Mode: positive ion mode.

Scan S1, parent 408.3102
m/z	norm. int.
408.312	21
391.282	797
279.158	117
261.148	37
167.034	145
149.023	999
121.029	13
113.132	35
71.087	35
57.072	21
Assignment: Ion C24H42NO4+, likely [M+NH4]+ of C24H38O4; structure open. Class: Benzene and substituted derivatives. Observed at 212 s.
Peak formulas, by exact mass: 149.023 C8H5O3+; 167.034 C8H7O4+; 279.158 C16H23O4+; 391.282 C24H39O4+ loss of NH3; 408.312 precursor
Candidates for C24H38O4 [M+NH4]+, with the chance of each: Bis(2-ethylhexyl) terephthalate, CCCCC(CC)COC(=O)c1ccc(C(=O)OCC(CC)CCCC)cc1, p=0.30; bis(2-ethylhexyl) benzene-1,3-dicarboxylate, CCCCC(CC)COC(=O)c1cccc(C(=O)OCC(CC)CCCC)c1, p=0.05; none of these, p=0.65

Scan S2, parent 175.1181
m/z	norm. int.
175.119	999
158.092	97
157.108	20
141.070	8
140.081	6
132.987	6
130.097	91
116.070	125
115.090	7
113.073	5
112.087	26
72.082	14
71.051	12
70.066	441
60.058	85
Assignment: Level 2: Arginine | C6H14N4O2 | [M+H]+ | C(=N)(N)NCCCC(N)C(=O)O. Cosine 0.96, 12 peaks. Observed at 137 s.
Peak formulas, by exact mass: 70.066 C4H8N+; 72.082 C4H10N+; 112.087 C5H10N3+ loss of CH5NO2; 116.070 C5H10NO2+ from *CCCC(N)C(=O)O; 130.097 C5H12N3O+ loss of CH3NO; 157.108 C6H13N4O+ loss of H2O; 158.092 C6H12N3O2+ loss of NH3; 175.119 precursor

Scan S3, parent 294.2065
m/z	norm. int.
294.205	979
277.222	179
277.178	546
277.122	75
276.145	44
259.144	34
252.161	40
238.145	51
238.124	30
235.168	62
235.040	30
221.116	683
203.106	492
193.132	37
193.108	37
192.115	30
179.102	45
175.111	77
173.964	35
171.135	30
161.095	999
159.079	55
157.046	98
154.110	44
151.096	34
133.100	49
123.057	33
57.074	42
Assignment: Ion formula C17H28NO3+; adduct and structure open. Observed at 185 s.
Peak formulas, by exact mass: 133.100 C10H13+; 159.079 C11H11O+; 161.095 C11H13O+; 175.111 C12H15O+; 221.116 C13H17O3+ loss of C4H11N; 235.168 C15H23O2+ loss of C2H5NO; 238.145 C13H20NO3+ loss of C4H8; 252.161 C14H22NO3+ loss of C3H6; 277.178 C17H25O3+ loss of NH3; 294.205 precursor

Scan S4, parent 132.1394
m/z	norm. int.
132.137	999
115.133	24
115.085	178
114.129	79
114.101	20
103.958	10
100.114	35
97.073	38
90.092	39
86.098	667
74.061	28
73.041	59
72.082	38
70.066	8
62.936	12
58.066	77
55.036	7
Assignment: Ion C7H18NO+, likely [M+H]+ of C7H17NO; structure open. Class: Organonitrogen compounds. Observed at 144 s.
Peak formulas, by exact mass: 58.066 C3H8N+ loss of C4H10O; 72.082 C4H10N+ loss of C3H8O; 74.061 C3H8NO+ loss of C4H10; 86.098 C5H12N+ loss of C2H6O; 90.092 C4H12NO+ loss of C3H6; 100.114 C6H14N+ loss of CH4O; 132.137 precursor

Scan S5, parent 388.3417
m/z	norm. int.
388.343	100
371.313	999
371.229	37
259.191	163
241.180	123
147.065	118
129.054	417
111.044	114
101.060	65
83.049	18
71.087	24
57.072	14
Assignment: Ion formula C22H46NO4+; adduct and structure open. Observed at 219 s.
Peak formulas, by exact mass: 101.060 C5H9O2+; 111.044 C6H7O2+; 129.054 C6H9O3+; 147.065 C6H11O4+; 259.191 C14H27O4+; 371.313 C22H43O4+ loss of NH3; 388.343 precursor

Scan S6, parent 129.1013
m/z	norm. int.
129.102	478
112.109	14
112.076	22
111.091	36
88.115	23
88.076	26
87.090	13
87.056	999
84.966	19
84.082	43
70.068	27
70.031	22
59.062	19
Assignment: Ion C6H13N2O+, likely [M+H]+ of C6H12N2O; structure open. Observed at 57 s.
Peak formulas, by exact mass: 87.056 C3H7N2O+ loss of C3H6; 129.102 precursor

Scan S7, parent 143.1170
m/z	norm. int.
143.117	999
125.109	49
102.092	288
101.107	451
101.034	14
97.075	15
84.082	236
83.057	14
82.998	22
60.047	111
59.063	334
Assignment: Ion formula C7H15N2O+; adduct and structure open. Observed at 65 s.
Peak formulas, by exact mass: 84.082 C5H10N+ loss of C2H5NO; 101.107 C5H13N2+ loss of C2H2O; 102.092 C5H12NO+ loss of C2H3N; 125.109 C7H13N2+ loss of H2O; 143.117 precursor

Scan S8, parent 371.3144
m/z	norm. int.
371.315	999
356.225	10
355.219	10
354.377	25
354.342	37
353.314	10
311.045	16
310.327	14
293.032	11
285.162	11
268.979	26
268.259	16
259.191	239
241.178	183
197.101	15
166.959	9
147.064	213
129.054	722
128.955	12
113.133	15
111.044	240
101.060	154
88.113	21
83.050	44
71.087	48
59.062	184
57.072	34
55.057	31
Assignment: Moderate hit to Di(2-ethylhexyl) adipate, CCCCC(CC)COC(=O)CCCCC(=O)OCC(CC)CCCC; C22H42O4 as [M+H]+. The formula is firmer than the structure. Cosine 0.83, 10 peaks. Possibly an in-source product of S5. Observed at 222 s.
Peak formulas, by exact mass: 83.050 C5H7O+; 101.060 C5H9O2+; 111.044 C6H7O2+; 129.054 C6H9O3+; 147.064 C6H11O4+; 241.178 C14H25O3+; 259.191 C14H27O4+; 371.315 precursor

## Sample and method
Sample origin: Mus musculus
Material: dorsal root ganglia
Treatment: high-fat diet
Time: 24 weeks of age
Strain: C57BL/6
Title: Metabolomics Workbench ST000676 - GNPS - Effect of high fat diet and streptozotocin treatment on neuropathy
